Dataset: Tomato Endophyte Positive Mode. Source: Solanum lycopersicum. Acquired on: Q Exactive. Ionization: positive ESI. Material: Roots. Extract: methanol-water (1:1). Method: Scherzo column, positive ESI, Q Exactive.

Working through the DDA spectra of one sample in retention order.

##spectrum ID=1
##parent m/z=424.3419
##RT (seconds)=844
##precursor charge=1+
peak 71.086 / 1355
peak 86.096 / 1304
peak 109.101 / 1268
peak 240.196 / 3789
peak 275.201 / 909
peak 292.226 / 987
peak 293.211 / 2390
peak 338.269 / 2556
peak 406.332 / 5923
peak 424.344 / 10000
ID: Ion formula C25H46NO4+; adduct and structure open.
Peaks:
  424.344: C25H46NO4+ precursor
  406.332: C25H44NO3+ (loss of H2O)
  338.269: C20H36NO3+ (loss of C5H10O)
  293.211: C18H29O3+
  292.226: C18H30NO2+
  240.196: C14H26NO2+
  109.101: C8H13+
  86.096: C5H12N+
  71.086: C5H11+

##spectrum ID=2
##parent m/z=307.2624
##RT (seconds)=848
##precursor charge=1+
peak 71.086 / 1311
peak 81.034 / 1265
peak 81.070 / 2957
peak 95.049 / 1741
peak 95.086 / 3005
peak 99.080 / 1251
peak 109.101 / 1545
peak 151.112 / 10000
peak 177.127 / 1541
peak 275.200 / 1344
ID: Ion formula C20H35O2+; adduct and structure open.
Peaks:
  177.127: C12H17O+
  151.112: C10H15O+
  109.101: C8H13+
  99.080: C6H11O+
  95.086: C7H11+
  95.049: C6H7O+
  81.070: C6H9+
  81.034: C5H5O+
  71.086: C5H11+

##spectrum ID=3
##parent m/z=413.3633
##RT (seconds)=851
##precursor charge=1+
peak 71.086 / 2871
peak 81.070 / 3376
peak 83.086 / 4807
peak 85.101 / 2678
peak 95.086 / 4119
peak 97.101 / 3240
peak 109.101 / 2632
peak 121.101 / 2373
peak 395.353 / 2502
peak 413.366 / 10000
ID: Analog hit: MG 18:1 | [M+H]+ | delta +56.0626 | +C4H8. Formula C25H48O4, [M+H]+. Reads as C4H8 more (longer chain). The link is tentative.
Peaks:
  413.366: C25H49O4+ precursor
  395.353: C25H47O3+ (loss of H2O)
  121.101: C9H13+
  109.101: C8H13+
  97.101: C7H13+
  95.086: C7H11+
  85.101: C6H13+
  83.086: C6H11+
  81.070: C6H9+
  71.086: C5H11+

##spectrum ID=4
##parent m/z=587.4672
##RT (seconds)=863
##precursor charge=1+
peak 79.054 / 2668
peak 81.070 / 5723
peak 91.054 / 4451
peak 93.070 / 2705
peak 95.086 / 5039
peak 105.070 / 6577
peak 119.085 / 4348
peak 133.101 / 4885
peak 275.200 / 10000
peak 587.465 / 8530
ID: Ion formula C37H63O5+; adduct and structure open.
Peaks:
  587.465: C37H63O5+ precursor
  275.200: C18H27O2+
  133.101: C10H13+
  119.085: C9H11+
  105.070: C8H9+
  95.086: C7H11+
  93.070: C7H9+
  91.054: C7H7+
  81.070: C6H9+
  79.054: C6H7+

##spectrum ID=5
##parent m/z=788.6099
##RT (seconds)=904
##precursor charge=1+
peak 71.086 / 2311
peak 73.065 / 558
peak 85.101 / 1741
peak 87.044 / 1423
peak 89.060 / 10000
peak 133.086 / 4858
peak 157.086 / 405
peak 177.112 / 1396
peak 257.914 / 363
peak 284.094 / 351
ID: C40H86NO13+; most likely C40H82O13 as [M+NH4]+. No structure assigned. Class: Organooxygen compounds.
Candidates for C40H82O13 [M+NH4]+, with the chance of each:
  48% CCCCCCCCCCCCCCCCOCCOCCOCCOCCOCCOCCOCCOCCOCCOCCOCCOCCO
  3% CCCCCCCCCCCCC(CC)COCCOCCOCCOCCOCCOCCOCCOCCOCCOCCOCCOCCO
  49% other
Peaks:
  177.112: C8H17O4+
  157.086: C8H13O3+
  133.086: C6H13O3+
  89.060: C4H9O2+
  87.044: C4H7O2+
  85.101: C6H13+
  73.065: C4H9O+
  71.086: C5H11+

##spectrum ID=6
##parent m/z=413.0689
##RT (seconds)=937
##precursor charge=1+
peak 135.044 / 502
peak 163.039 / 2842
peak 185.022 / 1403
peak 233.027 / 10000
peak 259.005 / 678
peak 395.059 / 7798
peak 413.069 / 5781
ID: Ion formula probably C15H18NaO12+. Another ion of the same compound would help confirm this.
Peaks:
  413.069: C15H18NaO12+ precursor
  395.059: C15H16NaO11+ (loss of H2O)
  259.005: C7H8NaO9+
  233.027: C6H10NaO8+
  185.022: C9H6NaO3+
  163.039: C9H7O3+
  135.044: C8H7O2+
